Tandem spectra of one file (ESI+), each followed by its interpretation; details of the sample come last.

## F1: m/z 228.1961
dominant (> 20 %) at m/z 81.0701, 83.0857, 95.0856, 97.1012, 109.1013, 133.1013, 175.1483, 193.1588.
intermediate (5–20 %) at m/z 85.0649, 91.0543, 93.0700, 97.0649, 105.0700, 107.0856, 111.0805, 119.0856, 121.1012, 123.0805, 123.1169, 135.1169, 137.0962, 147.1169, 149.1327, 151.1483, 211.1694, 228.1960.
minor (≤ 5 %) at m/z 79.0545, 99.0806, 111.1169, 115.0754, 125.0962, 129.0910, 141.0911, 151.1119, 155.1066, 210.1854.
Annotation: Composition C13H26NO2+; not identified further. Class: Fatty Acyls. Confidence 1.00. tR 501 s.
Peak assignments: 79.0545 = C6H7+; 81.0701 = C6H9+; 83.0857 = C6H11+; 85.0649 = C5H9O+; 91.0543 = C7H7+; 93.0700 = C7H9+; 95.0856 = C7H11+; 97.0649 = C6H9O+; 97.1012 = C7H13+; 105.0700 = C8H9+; 107.0856 = C8H11+; 109.1013 = C8H13+; 111.0805 = C7H11O+; 111.1169 = C8H15+; 119.0856 = C9H11+; 121.1012 = C9H13+; 123.1169 = C9H15+; 133.1013 = C10H13+ (C3H13NO2 lost); 135.1169 = C10H15+ (C3H11NO2 lost); 147.1169 = C11H15+ (C2H11NO2 lost); 149.1327 = C11H17+ (C2H9NO2 lost); 151.1119 = C10H15O+ (C3H11NO lost); 151.1483 = C11H19+ (C2H7NO2 lost); 175.1483 = C13H19+ (2 H2O + NH3 lost); 193.1588 = C13H21O+ (H2O + NH3 lost); 211.1694 = C13H23O2+ (NH3 lost); 228.1960 = C13H26NO2+ (precursor)

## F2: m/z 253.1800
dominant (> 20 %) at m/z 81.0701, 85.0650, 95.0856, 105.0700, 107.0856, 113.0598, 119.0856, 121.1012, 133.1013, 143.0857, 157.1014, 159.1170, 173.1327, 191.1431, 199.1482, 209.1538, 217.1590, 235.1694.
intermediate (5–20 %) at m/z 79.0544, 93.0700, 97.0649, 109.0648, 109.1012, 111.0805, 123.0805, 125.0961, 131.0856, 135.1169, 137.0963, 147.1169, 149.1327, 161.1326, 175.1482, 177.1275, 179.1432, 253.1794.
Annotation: Composition C15H25O3+; not identified further. Confidence 1.00. tR 495 s.
Peak assignments: 79.0544 = C6H7+; 81.0701 = C6H9+; 85.0650 = C5H9O+; 93.0700 = C7H9+; 95.0856 = C7H11+; 97.0649 = C6H9O+; 105.0700 = C8H9+; 107.0856 = C8H11+; 109.0648 = C7H9O+; 109.1012 = C8H13+; 111.0805 = C7H11O+; 113.0598 = C6H9O2+; 119.0856 = C9H11+; 121.1012 = C9H13+; 125.0961 = C8H13O+; 131.0856 = C10H11+; 133.1013 = C10H13+; 135.1169 = C10H15+; 137.0963 = C9H13O+; 147.1169 = C11H15+; 149.1327 = C11H17+; 157.1014 = C12H13+ (C3H12O3 lost); 159.1170 = C12H15+ (C3H10O3 lost); 161.1326 = C12H17+ (C3H8O3 lost); 173.1327 = C13H17+ (C2H8O3 lost); 175.1482 = C13H19+ (C2H6O3 lost); 177.1275 = C12H17O+ (C3H8O2 lost); 179.1432 = C12H19O+ (C3H6O2 lost); 191.1431 = C13H19O+ (C2H6O2 lost); 199.1482 = C15H19+ (3 H2O lost); 209.1538 = C13H21O2+ (C2H4O lost); 217.1590 = C15H21O+ (2 H2O lost); 235.1694 = C15H23O2+ (H2O lost); 253.1794 = C15H25O3+ (precursor)

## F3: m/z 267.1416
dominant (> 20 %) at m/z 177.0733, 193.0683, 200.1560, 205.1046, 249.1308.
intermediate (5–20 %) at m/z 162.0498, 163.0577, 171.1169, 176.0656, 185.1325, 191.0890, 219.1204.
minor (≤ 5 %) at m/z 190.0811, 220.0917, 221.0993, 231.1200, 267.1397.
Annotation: Composition C15H23O2S+; not identified further. Confidence 0.97. tR 492 s.
Peak assignments: 163.0577 = C10H11S+; 171.1169 = C13H15+ (C2H8O2S lost); 177.0733 = C11H13S+ (C4H10O2 lost); 185.1325 = C14H17+ (CH6O2S lost); 191.0890 = C12H15S+ (C3H8O2 lost); 193.0683 = C11H13OS+ (C4H10O lost); 200.1560 = C15H20+•; 205.1046 = C13H17S+ (C2H6O2 lost); 219.1204 = C14H19S+ (CH4O2 lost); 249.1308 = C15H21OS+ (H2O lost); 267.1397 = C15H23O2S+ (precursor)

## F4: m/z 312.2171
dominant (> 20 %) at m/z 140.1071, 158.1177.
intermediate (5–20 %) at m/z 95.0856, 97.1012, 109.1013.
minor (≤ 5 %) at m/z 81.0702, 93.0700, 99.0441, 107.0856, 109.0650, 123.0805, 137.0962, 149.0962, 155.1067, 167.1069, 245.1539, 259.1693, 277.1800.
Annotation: Composition C17H30NO4+; not identified further. Confidence 1.00. tR 499 s.
Peak assignments: 95.0856 = C7H11+; 97.1012 = C7H13+; 109.1013 = C8H13+; 137.0962 = C9H13O+; 140.1071 = C8H14NO+; 158.1177 = C8H16NO2+; 277.1800 = C17H25O3+ (H2O + NH3 lost)

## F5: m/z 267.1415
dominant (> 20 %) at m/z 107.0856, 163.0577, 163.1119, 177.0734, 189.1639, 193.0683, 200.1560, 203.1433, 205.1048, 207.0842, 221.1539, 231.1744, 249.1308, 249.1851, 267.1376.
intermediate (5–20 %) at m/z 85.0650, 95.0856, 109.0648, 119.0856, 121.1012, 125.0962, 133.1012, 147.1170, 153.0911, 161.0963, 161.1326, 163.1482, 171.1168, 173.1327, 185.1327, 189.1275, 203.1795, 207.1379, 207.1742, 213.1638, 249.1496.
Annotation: Composition C15H23O2S+; not identified further. Confidence 0.97. tR 498 s.
Peak assignments: 85.0650 = C5H9O+; 95.0856 = C7H11+; 107.0856 = C8H11+; 109.0648 = C7H9O+; 119.0856 = C9H11+; 121.1012 = C9H13+; 125.0962 = C8H13O+; 133.1012 = C10H13+; 147.1170 = C11H15+; 153.0911 = C9H13O2+; 161.0963 = C11H13O+; 161.1326 = C12H17+; 163.0577 = C10H11S+; 163.1119 = C11H15O+; 163.1482 = C12H19+; 171.1168 = C13H15+ (C2H8O2S lost); 173.1327 = C13H17+ (C2H6O2S lost); 177.0734 = C11H13S+ (C4H10O2 lost); 185.1327 = C14H17+ (CH6O2S lost); 189.1275 = C13H17O+ (C2H6OS lost); 189.1639 = C14H21+ (CH2O2S lost); 193.0683 = C11H13OS+ (C4H10O lost); 200.1560 = C15H20+•; 203.1433 = C14H19O+ (CH4OS lost); 203.1795 = C15H23+ (O2S lost); 205.1048 = C13H17S+ (C2H6O2 lost); 207.0842 = C12H15OS+ (C3H8O lost); 207.1379 = C13H19O2+ (C2H4S lost); 207.1742 = C14H23O+ (COS lost); 221.1539 = C14H21O2+ (CH2S lost); 249.1308 = C15H21OS+ (H2O lost)

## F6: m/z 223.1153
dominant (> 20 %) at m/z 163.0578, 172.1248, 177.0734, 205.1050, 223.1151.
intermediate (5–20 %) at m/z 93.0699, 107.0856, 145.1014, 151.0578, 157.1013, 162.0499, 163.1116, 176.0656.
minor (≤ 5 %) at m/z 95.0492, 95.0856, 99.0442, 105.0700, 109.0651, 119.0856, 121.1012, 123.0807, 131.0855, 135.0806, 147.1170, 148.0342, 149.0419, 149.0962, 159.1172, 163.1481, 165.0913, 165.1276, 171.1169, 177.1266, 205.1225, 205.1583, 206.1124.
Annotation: Composition C13H19OS+; not identified further. Confidence 0.97. tR 502 s.
Peak assignments: 93.0699 = C7H9+; 107.0856 = C8H11+; 145.1014 = C11H13+ (C2H6OS lost); 151.0578 = C9H11S+ (C4H8O lost); 157.1013 = C12H13+ (CH6OS lost); 163.0578 = C10H11S+ (C3H8O lost); 163.1116 = C11H15O+ (C2H4S lost); 172.1248 = C13H16+•; 176.0656 = C11H12S+•; 177.0734 = C11H13S+ (C2H6O lost); 205.1050 = C13H17S+ (H2O lost); 223.1151 = C13H19OS+ (precursor)

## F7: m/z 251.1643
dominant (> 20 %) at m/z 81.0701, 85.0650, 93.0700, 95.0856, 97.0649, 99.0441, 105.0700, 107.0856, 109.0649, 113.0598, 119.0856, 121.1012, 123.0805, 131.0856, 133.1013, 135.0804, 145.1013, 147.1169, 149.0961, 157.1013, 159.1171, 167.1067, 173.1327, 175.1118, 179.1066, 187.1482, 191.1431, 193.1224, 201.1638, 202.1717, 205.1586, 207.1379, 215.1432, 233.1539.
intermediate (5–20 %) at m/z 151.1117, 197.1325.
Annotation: Ion C15H23O3+, likely [M+H]+ of C15H22O3; structure open. Confidence 0.78. tR 513 s.
Peak assignments: 81.0701 = C6H9+; 85.0650 = C5H9O+; 93.0700 = C7H9+; 95.0856 = C7H11+; 97.0649 = C6H9O+; 99.0441 = C5H7O2+; 105.0700 = C8H9+; 107.0856 = C8H11+; 109.0649 = C7H9O+; 113.0598 = C6H9O2+; 119.0856 = C9H11+; 121.1012 = C9H13+; 131.0856 = C10H11+; 133.1013 = C10H13+; 135.0804 = C9H11O+; 145.1013 = C11H13+; 147.1169 = C11H15+; 149.0961 = C10H13O+; 151.1117 = C10H15O+; 157.1013 = C12H13+ (C3H10O3 lost); 159.1171 = C12H15+ (C3H8O3 lost); 167.1067 = C10H15O2+ (C5H8O lost); 173.1327 = C13H17+ (C2H6O3 lost); 175.1118 = C12H15O+ (C3H8O2 lost); 179.1066 = C11H15O2+ (C4H8O lost); 187.1482 = C14H19+ (CH2O2 + H2O lost); 191.1431 = C13H19O+ (C2H4O2 lost); 193.1224 = C12H17O2+ (C3H6O lost); 197.1325 = C15H17+ (3 H2O lost); 205.1586 = C14H21O+ (CH2O2 lost); 207.1379 = C13H19O2+ (C2H4O lost); 215.1432 = C15H19O+ (2 H2O lost); 233.1539 = C15H21O2+ (H2O lost)

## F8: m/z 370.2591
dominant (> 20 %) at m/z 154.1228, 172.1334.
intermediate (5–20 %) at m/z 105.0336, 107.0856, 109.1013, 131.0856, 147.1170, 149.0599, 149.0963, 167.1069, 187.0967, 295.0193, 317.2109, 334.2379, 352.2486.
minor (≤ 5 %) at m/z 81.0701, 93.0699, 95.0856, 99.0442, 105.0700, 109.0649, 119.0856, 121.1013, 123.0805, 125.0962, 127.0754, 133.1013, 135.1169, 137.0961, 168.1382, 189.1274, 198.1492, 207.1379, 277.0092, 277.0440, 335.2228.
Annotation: Ion C20H36NO5+, likely [M+H]+ of C20H35NO5; structure open. Confidence 0.71. tR 506 s.
Peak assignments: 105.0336 = C7H5O+; 107.0856 = C8H11+; 109.0649 = C7H9O+; 109.1013 = C8H13+; 131.0856 = C10H11+; 137.0961 = C9H13O+; 147.1170 = C11H15+; 149.0599 = C9H9O2+; 149.0963 = C10H13O+; 154.1228 = C9H16NO+; 167.1069 = C10H15O2+; 172.1334 = C9H18NO2+; 187.0967 = C9H15O4+; 189.1274 = C13H17O+; 317.2109 = C20H29O3+ (2 H2O + NH3 lost); 334.2379 = C20H32NO3+ (2 H2O lost); 352.2486 = C20H34NO4+ (H2O lost)

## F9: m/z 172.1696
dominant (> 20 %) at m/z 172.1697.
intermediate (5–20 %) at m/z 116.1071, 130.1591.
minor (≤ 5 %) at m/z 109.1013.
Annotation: Ion C10H22NO+, likely [M+H]+ of C10H21NO; structure open. Class: Carboxylic acids and derivatives. Confidence 0.98. tR 514 s.
Candidates for C10H21NO [M+H]+, with the chance of each: 0.17 N,N-Dibutylacetamide, CCCCN(CCCC)C(C)=O; 0.83 something else
Peak assignments: 116.1071 = C6H14NO+ (C4H8 lost); 130.1591 = C8H20N+ (C2H2O lost); 172.1697 = C10H22NO+ (precursor)

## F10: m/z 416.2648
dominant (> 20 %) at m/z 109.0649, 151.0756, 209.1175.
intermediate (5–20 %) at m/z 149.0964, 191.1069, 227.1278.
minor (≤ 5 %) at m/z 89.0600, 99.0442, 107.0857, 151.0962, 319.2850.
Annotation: Ion C21H38NO7+, likely [M+NH4]+ of C21H34O7; structure open. Confidence 0.98. tR 506 s.
Peak assignments: 109.0649 = C7H9O+; 149.0964 = C10H13O+; 151.0756 = C9H11O2+; 191.1069 = C12H15O2+; 209.1175 = C12H17O3+; 227.1278 = C12H19O4+

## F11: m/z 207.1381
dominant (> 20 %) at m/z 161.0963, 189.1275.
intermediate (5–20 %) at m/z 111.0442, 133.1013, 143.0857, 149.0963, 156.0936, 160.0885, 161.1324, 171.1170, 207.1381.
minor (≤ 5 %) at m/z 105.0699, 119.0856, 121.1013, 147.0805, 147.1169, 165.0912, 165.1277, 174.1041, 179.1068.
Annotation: Composition C13H19O2+; not identified further. Confidence 1.00. tR 493 s.
Peak assignments: 111.0442 = C6H7O2+ (C7H12 lost); 133.1013 = C10H13+ (C3H6O2 lost); 143.0857 = C11H11+ (C2H8O2 lost); 149.0963 = C10H13O+ (C3H6O lost); 161.0963 = C11H13O+ (C2H6O lost); 161.1324 = C12H17+ (CH2O2 lost); 171.1170 = C13H15+ (2 H2O lost); 189.1275 = C13H17O+ (H2O lost); 207.1381 = C13H19O2+ (precursor)

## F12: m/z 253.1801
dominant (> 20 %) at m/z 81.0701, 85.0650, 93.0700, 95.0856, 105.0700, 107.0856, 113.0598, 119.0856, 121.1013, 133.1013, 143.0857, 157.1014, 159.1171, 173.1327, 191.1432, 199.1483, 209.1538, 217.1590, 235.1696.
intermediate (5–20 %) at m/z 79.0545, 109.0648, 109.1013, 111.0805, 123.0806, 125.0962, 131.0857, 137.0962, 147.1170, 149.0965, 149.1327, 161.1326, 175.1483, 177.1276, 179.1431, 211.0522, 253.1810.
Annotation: Composition C15H25O3+; not identified further. Confidence 1.00. tR 508 s.
Peak assignments: 79.0545 = C6H7+; 81.0701 = C6H9+; 85.0650 = C5H9O+; 93.0700 = C7H9+; 95.0856 = C7H11+; 105.0700 = C8H9+; 107.0856 = C8H11+; 109.0648 = C7H9O+; 109.1013 = C8H13+; 111.0805 = C7H11O+; 113.0598 = C6H9O2+; 119.0856 = C9H11+; 121.1013 = C9H13+; 125.0962 = C8H13O+; 131.0857 = C10H11+; 133.1013 = C10H13+; 137.0962 = C9H13O+; 147.1170 = C11H15+; 149.0965 = C10H13O+; 149.1327 = C11H17+; 157.1014 = C12H13+ (C3H12O3 lost); 159.1171 = C12H15+ (C3H10O3 lost); 161.1326 = C12H17+ (C3H8O3 lost); 173.1327 = C13H17+ (C2H8O3 lost); 175.1483 = C13H19+ (C2H6O3 lost); 177.1276 = C12H17O+ (C3H8O2 lost); 179.1431 = C12H19O+ (C3H6O2 lost); 191.1432 = C13H19O+ (C2H6O2 lost); 199.1483 = C15H19+ (3 H2O lost); 209.1538 = C13H21O2+ (C2H4O lost); 217.1590 = C15H21O+ (2 H2O lost); 235.1696 = C15H23O2+ (H2O lost); 253.1810 = C15H25O3+ (precursor)

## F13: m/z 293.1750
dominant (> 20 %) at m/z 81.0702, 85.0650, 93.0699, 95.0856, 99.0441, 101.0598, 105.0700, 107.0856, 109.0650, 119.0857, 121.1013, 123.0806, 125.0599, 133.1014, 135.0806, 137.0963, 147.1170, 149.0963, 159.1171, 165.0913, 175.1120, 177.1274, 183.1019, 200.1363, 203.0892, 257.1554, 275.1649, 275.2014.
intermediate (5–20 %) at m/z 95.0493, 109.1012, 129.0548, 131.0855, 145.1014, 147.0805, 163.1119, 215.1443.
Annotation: Composition C17H25O4+; not identified further. Confidence 0.99. tR 491 s.
Peak assignments: 81.0702 = C6H9+; 85.0650 = C5H9O+; 93.0699 = C7H9+; 95.0493 = C6H7O+; 95.0856 = C7H11+; 99.0441 = C5H7O2+; 101.0598 = C5H9O2+; 105.0700 = C8H9+; 107.0856 = C8H11+; 109.0650 = C7H9O+; 109.1012 = C8H13+; 119.0857 = C9H11+; 121.1013 = C9H13+; 125.0599 = C7H9O2+; 129.0548 = C6H9O3+; 131.0855 = C10H11+; 133.1014 = C10H13+; 135.0806 = C9H11O+; 137.0963 = C9H13O+; 145.1014 = C11H13+; 147.0805 = C10H11O+; 147.1170 = C11H15+; 149.0963 = C10H13O+; 159.1171 = C12H15+; 163.1119 = C11H15O+; 165.0913 = C10H13O2+; 175.1120 = C12H15O+; 177.1274 = C12H17O+; 183.1019 = C10H15O3+; 275.1649 = C17H23O3+ (H2O lost)

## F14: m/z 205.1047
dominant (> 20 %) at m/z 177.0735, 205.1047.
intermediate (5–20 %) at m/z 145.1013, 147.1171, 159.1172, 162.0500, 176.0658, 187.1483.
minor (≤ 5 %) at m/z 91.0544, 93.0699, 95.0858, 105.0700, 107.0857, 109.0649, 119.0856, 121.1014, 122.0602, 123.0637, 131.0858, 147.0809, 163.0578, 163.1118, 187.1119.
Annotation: Composition C13H17S+; not identified further. Confidence 0.99. tR 494 s.
Peak assignments: 107.0857 = C8H11+ (C5H6S lost); 131.0858 = C10H11+ (C3H6S lost); 145.1013 = C11H13+ (C2H4S lost); 147.1171 = C11H15+ (C2H2S lost); 159.1172 = C12H15+ (CH2S lost); 176.0658 = C11H12S+•; 177.0735 = C11H13S+ (C2H4 lost); 205.1047 = C13H17S+ (precursor)

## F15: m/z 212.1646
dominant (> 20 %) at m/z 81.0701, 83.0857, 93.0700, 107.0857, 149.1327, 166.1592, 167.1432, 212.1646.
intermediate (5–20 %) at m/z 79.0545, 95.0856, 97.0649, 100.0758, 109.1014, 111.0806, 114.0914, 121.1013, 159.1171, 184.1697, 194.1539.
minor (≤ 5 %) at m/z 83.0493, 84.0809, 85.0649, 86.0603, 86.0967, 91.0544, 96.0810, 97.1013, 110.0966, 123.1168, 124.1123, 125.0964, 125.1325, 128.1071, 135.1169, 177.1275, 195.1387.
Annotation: Composition C12H22NO2+; not identified further. Confidence 1.00. tR 503 s.
Peak assignments: 79.0545 = C6H7+; 81.0701 = C6H9+; 83.0857 = C6H11+; 86.0603 = C4H8NO+; 93.0700 = C7H9+; 95.0856 = C7H11+; 96.0810 = C6H10N+; 97.0649 = C6H9O+; 97.1013 = C7H13+; 100.0758 = C5H10NO+; 107.0857 = C8H11+; 109.1014 = C8H13+; 110.0966 = C7H12N+; 111.0806 = C7H11O+; 114.0914 = C6H12NO+ (C6H10O lost); 121.1013 = C9H13+ (C3H9NO2 lost); 123.1168 = C9H15+ (C3H7NO2 lost); 124.1123 = C8H14N+ (C4H8O2 lost); 125.0964 = C8H13O+ (C4H9NO lost); 128.1071 = C7H14NO+ (C5H8O lost); 135.1169 = C10H15+ (C2H7NO2 lost); 149.1327 = C11H17+ (CH5NO2 lost); 159.1171 = C12H15+ (2 H2O + NH3 lost); 166.1592 = C11H20N+ (CH2O2 lost); 167.1432 = C11H19O+ (CH3NO lost); 177.1275 = C12H17O+ (H2O + NH3 lost); 184.1697 = C11H22NO+ (CO lost); 194.1539 = C12H20NO+ (H2O lost); 212.1646 = C12H22NO2+ (precursor)

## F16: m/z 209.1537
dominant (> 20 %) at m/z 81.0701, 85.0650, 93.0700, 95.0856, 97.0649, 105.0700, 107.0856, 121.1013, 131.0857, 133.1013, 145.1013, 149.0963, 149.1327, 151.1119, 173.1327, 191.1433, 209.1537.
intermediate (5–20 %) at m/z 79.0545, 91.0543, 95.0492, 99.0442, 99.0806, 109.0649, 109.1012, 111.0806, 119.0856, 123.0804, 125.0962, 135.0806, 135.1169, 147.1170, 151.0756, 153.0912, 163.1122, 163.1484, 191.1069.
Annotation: Composition C13H21O2+; not identified further. Confidence 1.00. tR 497 s.
Peak assignments: 79.0545 = C6H7+; 81.0701 = C6H9+; 85.0650 = C5H9O+; 91.0543 = C7H7+; 93.0700 = C7H9+; 95.0492 = C6H7O+; 95.0856 = C7H11+; 97.0649 = C6H9O+; 99.0442 = C5H7O2+; 99.0806 = C6H11O+; 105.0700 = C8H9+; 107.0856 = C8H11+; 109.0649 = C7H9O+; 109.1012 = C8H13+; 111.0806 = C7H11O+ (C6H10O lost); 119.0856 = C9H11+ (C4H10O2 lost); 121.1013 = C9H13+ (C4H8O2 lost); 125.0962 = C8H13O+ (C5H8O lost); 131.0857 = C10H11+ (C3H10O2 lost); 133.1013 = C10H13+ (C3H8O2 lost); 135.0806 = C9H11O+ (C4H10O lost); 135.1169 = C10H15+ (C3H6O2 lost); 145.1013 = C11H13+ (C2H8O2 lost); 147.1170 = C11H15+ (C2H6O2 lost); 149.0963 = C10H13O+ (C3H8O lost); 149.1327 = C11H17+ (C2H4O2 lost); 151.0756 = C9H11O2+ (C4H10 lost); 151.1119 = C10H15O+ (C3H6O lost); 153.0912 = C9H13O2+ (C4H8 lost); 163.1122 = C11H15O+ (C2H6O lost); 163.1484 = C12H19+ (CH2O2 lost); 173.1327 = C13H17+ (2 H2O lost); 191.1433 = C13H19O+ (H2O lost); 209.1537 = C13H21O2+ (precursor)

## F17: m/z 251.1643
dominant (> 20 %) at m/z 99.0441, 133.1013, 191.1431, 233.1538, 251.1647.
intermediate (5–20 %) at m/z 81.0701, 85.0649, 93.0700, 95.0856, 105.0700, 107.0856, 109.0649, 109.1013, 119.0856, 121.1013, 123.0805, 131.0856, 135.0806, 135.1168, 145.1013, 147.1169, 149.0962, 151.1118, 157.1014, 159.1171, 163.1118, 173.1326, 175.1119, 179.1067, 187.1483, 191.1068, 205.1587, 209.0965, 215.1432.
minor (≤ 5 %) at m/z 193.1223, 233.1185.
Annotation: Ion C15H23O3+, likely [M+H]+ of C15H22O3; structure open. Confidence 0.88. tR 498 s.
Peak assignments: 81.0701 = C6H9+; 85.0649 = C5H9O+; 93.0700 = C7H9+; 95.0856 = C7H11+; 99.0441 = C5H7O2+; 105.0700 = C8H9+; 107.0856 = C8H11+; 109.0649 = C7H9O+; 109.1013 = C8H13+; 119.0856 = C9H11+; 121.1013 = C9H13+; 131.0856 = C10H11+; 133.1013 = C10H13+; 135.0806 = C9H11O+; 135.1168 = C10H15+; 145.1013 = C11H13+; 147.1169 = C11H15+; 149.0962 = C10H13O+; 151.1118 = C10H15O+; 157.1014 = C12H13+ (C3H10O3 lost); 159.1171 = C12H15+ (C3H8O3 lost); 163.1118 = C11H15O+ (C4H8O2 lost); 173.1326 = C13H17+ (C2H6O3 lost); 175.1119 = C12H15O+ (C3H8O2 lost); 179.1067 = C11H15O2+ (C4H8O lost); 187.1483 = C14H19+ (CH2O2 + H2O lost); 191.1068 = C12H15O2+ (C3H8O lost); 191.1431 = C13H19O+ (C2H4O2 lost); 193.1223 = C12H17O2+ (C3H6O lost); 205.1587 = C14H21O+ (CH2O2 lost); 215.1432 = C15H19O+ (2 H2O lost); 233.1538 = C15H21O2+ (H2O lost); 251.1647 = C15H23O3+ (precursor)

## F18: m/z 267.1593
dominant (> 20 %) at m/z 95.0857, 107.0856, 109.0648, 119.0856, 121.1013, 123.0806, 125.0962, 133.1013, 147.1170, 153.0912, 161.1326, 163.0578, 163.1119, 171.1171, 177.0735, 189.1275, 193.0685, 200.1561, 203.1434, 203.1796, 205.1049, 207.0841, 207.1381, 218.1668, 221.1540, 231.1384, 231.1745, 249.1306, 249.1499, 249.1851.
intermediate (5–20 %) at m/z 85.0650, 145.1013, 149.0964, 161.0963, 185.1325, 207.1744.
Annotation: Composition C15H23O4+; not identified further. Confidence 1.00. tR 500 s.
Peak assignments: 85.0650 = C5H9O+; 95.0857 = C7H11+; 107.0856 = C8H11+; 109.0648 = C7H9O+; 119.0856 = C9H11+; 121.1013 = C9H13+; 125.0962 = C8H13O+; 133.1013 = C10H13+; 145.1013 = C11H13+; 147.1170 = C11H15+; 149.0964 = C10H13O+; 153.0912 = C9H13O2+; 161.0963 = C11H13O+; 161.1326 = C12H17+; 163.1119 = C11H15O+; 171.1171 = C13H15+ (C2H8O4 lost); 185.1325 = C14H17+ (CH6O4 lost); 189.1275 = C13H17O+ (C2H6O3 lost); 203.1434 = C14H19O+ (CH2O2 + H2O lost); 207.1381 = C13H19O2+ (C2H4O2 lost); 221.1540 = C14H21O2+ (CH2O2 lost); 231.1384 = C15H19O2+ (2 H2O lost)

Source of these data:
Source given for the study: environmental samples
Mass spectrometer: Q Exactive
Study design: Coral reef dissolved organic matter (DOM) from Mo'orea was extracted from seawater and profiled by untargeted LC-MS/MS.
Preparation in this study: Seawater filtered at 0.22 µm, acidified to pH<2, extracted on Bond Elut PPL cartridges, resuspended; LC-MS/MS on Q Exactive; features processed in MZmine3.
Material: seawater DOM (PPL extract)
Method: Q Exactive LC-MS/MS, PPL extract
Setting: coral reef, Mo'orea
Dataset: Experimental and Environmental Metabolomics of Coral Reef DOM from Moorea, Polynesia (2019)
